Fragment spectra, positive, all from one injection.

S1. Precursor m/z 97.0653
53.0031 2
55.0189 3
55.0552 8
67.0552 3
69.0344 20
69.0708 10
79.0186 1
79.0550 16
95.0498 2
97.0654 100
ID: The ion is C6H9O+. (p = 1.00). Retention time: 13.2 min.
Fragment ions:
- 53.0031: C3HO+ (C3H8 lost)
- 55.0189: C3H3O+ (C3H6 lost)
- 55.0552: C4H7+ (C2H2O lost)
- 67.0552: C5H7+ (CH2O lost)
- 69.0344: C4H5O+ (C2H4 lost)
- 69.0708: C5H9+ (CO lost)
- 79.0550: C6H7+ (H2O lost)
- 97.0654: precursor

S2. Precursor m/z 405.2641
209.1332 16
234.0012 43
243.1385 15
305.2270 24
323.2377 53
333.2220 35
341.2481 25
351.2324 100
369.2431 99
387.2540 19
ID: Ion C24H37O5+, likely [M+H]+ of C24H36O5; structure open. Likely class: Steroids and steroid derivatives. (p = 0.83). Retention time: 13.1 min.
Fragment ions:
- 209.1332: C16H17+
- 243.1385: C16H19O2+
- 305.2270: C23H29+
- 323.2377: C23H31O+ (CH6O4 lost)
- 333.2220: C24H29O+ (H8O4 lost)
- 341.2481: C23H33O2+ (CH2O2 + H2O lost)
- 351.2324: C24H31O2+ (3 H2O lost)
- 369.2431: C24H33O3+ (2 H2O lost)
- 387.2540: C24H35O4+ (H2O lost)
Possible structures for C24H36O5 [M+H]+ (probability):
- 0.15 12alpha-hydroxy-3,7-diketocholanic acid, CC(CCC(=O)O)C1CCC2C3C(=O)CC4CC(=O)CCC4(C)C3CC(O)C12C
- 0.09 3alpha,12alpha-Dihydroxy-6-oxo-5beta-chol-7-en-24-oic Acid, CC(CCC(=O)O)C1CCC2C3=CC(=O)C4CC(O)CCC4(C)C3CC(O)C21C
- 0.04 6,7-diketolithocholic acid, CC(CCC(=O)O)C1CCC2C3C(=O)C(=O)C4CC(O)CCC4(C)C3CCC12C
- 0.04 3alpha-Hydroxy-1,7-dioxo-5beta-cholan-24-oic Acid, CC(CCC(=O)O)C1CCC2C3C(=O)CC4CC(O)CC(=O)C4(C)C3CCC12C
- 0.03 2beta,3beta-Dihydroxy-6-oxo-5alpha-chol-7-en-24-oic acid, CC(CCC(=O)O)C1CCC2C3=CC(=O)C4CC(O)C(O)CC4(C)C3CCC21C
- 0.65 not listed

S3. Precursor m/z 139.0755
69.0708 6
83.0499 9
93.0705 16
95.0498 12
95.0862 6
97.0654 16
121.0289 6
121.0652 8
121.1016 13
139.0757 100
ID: Ion C8H11O2+, likely [M+H]+ of C8H10O2; structure open. (p = 0.96). Retention time: 13.2 min.
Fragment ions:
- 69.0708: C5H9+ (C3H2O2 lost)
- 83.0499: C5H7O+ (C3H4O lost)
- 93.0705: C7H9+ (CH2O2 lost)
- 95.0498: C6H7O+ (C2H4O lost)
- 95.0862: C7H11+ (CO2 lost)
- 97.0654: C6H9O+ (C2H2O lost)
- 121.0652: C8H9O+ (H2O lost)
- 139.0757: precursor

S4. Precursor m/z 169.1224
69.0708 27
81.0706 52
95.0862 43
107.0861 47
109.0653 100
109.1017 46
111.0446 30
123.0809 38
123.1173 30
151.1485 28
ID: The ion is C10H17O2+. (p = 1.00). Retention time: 13.1 min.
Fragment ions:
- 69.0708: C5H9+
- 81.0706: C6H9+ (C4H8O2 lost)
- 95.0862: C7H11+ (C3H6O2 lost)
- 107.0861: C8H11+ (C2H6O2 lost)
- 109.0653: C7H9O+ (C3H8O lost)
- 109.1017: C8H13+ (C2H4O2 lost)
- 111.0446: C6H7O2+ (C4H10 lost)
- 123.0809: C8H11O+ (C2H6O lost)
- 123.1173: C9H15+ (CH2O2 lost)

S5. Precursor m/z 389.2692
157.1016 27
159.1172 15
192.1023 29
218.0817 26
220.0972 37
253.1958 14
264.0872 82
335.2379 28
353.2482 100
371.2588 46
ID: The ion is C24H37O4+. Likely class: Steroids and steroid derivatives. (p = 1.00). Retention time: 13.2 min.
Fragment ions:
- 157.1016: C12H13+
- 159.1172: C12H15+
- 253.1958: C19H25+
- 335.2379: C24H31O+ (3 H2O lost)
- 353.2482: C24H33O2+ (2 H2O lost)
- 371.2588: C24H35O3+ (H2O lost)

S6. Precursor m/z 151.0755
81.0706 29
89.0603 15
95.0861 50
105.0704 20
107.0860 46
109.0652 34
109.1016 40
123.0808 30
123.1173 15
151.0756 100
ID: The ion is C9H11O2+. (p = 1.00). Retention time: 13.1 min.
Fragment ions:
- 81.0706: C6H9+ (C3H2O2 lost)
- 95.0861: C7H11+ (C2O2 lost)
- 105.0704: C8H9+ (CH2O2 lost)
- 107.0860: C8H11+ (CO2 lost)
- 109.0652: C7H9O+ (C2H2O lost)
- 123.0808: C8H11O+ (CO lost)
- 151.0756: precursor

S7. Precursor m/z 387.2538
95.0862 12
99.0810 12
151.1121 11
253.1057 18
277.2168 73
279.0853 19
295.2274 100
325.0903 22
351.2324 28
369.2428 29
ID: The ion is C24H35O4+. Likely class: Steroids and steroid derivatives. (p = 1.00). Retention time: 13.2 min.
Fragment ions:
- 95.0862: C7H11+
- 99.0810: C6H11O+
- 151.1121: C10H15O+
- 277.2168: C18H29O2+
- 295.2274: C18H31O3+ (C6H4O lost)
- 351.2324: C24H31O2+ (2 H2O lost)
- 369.2428: C24H33O3+ (H2O lost)

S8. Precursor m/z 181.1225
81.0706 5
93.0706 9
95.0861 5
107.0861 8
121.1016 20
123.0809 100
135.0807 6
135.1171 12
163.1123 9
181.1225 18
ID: The ion is C11H17O2+. (p = 1.00). Retention time: 13.2 min.
Fragment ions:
- 81.0706: C6H9+
- 93.0706: C7H9+ (C4H8O2 lost)
- 95.0861: C7H11+ (C4H6O2 lost)
- 107.0861: C8H11+ (C3H6O2 lost)
- 121.1016: C9H13+ (C2H4O2 lost)
- 123.0809: C8H11O+ (C3H6O lost)
- 135.0807: C9H11O+ (C2H6O lost)
- 135.1171: C10H15+ (CH2O2 lost)
- 163.1123: C11H15O+ (H2O lost)
- 181.1225: precursor

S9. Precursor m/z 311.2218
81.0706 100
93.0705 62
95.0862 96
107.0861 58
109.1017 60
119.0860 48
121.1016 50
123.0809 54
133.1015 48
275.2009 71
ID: The ion is C18H31O4+. Likely class: Fatty Acyls. (p = 1.00). Retention time: 13.1 min.
Fragment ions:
- 81.0706: C6H9+
- 93.0705: C7H9+
- 95.0862: C7H11+
- 107.0861: C8H11+
- 109.1017: C8H13+
- 119.0860: C9H11+
- 121.1016: C9H13+
- 123.0809: C8H11O+
- 133.1015: C10H13+
- 275.2009: C18H27O2+ (2 H2O lost)

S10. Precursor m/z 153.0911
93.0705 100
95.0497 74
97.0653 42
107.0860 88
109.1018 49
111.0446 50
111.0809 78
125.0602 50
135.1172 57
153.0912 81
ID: The ion is C9H13O2+. (p = 1.00). Retention time: 13.1 min.
Fragment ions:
- 93.0705: C7H9+ (C2H4O2 lost)
- 95.0497: C6H7O+ (C3H6O lost)
- 97.0653: C6H9O+ (C3H4O lost)
- 107.0860: C8H11+ (CH2O2 lost)
- 109.1018: C8H13+ (CO2 lost)
- 111.0446: C6H7O2+ (C3H6 lost)
- 111.0809: C7H11O+ (C2H2O lost)
- 125.0602: C7H9O2+ (C2H4 lost)
- 153.0912: precursor

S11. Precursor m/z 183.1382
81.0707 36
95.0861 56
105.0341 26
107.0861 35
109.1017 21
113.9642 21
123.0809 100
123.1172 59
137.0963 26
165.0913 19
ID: The ion is C11H19O2+. (p = 1.00). Retention time: 13.2 min.
Fragment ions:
- 81.0707: C6H9+
- 95.0861: C7H11+ (C4H8O2 lost)
- 107.0861: C8H11+ (C3H8O2 lost)
- 109.1017: C8H13+ (C3H6O2 lost)
- 123.0809: C8H11O+ (C3H8O lost)
- 123.1172: C9H15+ (C2H4O2 lost)
- 137.0963: C9H13O+ (C2H6O lost)

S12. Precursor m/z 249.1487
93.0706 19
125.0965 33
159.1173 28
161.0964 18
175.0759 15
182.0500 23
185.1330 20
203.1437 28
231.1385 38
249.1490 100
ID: Ion C15H21O3+, likely [M+H]+ of C15H20O3; structure open. (p = 0.85). Retention time: 13.2 min.
Fragment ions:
- 93.0706: C7H9+
- 125.0965: C8H13O+
- 159.1173: C12H15+ (C3H6O3 lost)
- 161.0964: C11H13O+ (C4H8O2 lost)
- 175.0759: C11H11O2+ (C4H10O lost)
- 185.1330: C14H17+ (CH2O2 + H2O lost)
- 203.1437: C14H19O+ (CH2O2 lost)
- 231.1385: C15H19O2+ (H2O lost)
- 249.1490: precursor
Possible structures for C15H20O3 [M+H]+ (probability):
- 0.46 Atractylenolide III, C=C1CCCC2(C)CC3(O)OC(=O)C(C)=C3CC12
- 0.04 telekin, C=C1C(=O)OC2CC3(C)CCCC(=C)C3(O)CC12
- 0.03 parthenolide, C=C1C(=O)OC2C1CCC(C)=CCCC1(C)OC21
- 0.47 not listed

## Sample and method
Source: Mus musculus
Acquired on: Q-Exactive
Study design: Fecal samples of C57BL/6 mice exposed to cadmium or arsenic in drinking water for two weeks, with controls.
Sample: medium: drinking water; strain: C57BL/6; time: 2 weeks exposure; method: nanoLC Q-Exactive positive DDA; material: feces
Data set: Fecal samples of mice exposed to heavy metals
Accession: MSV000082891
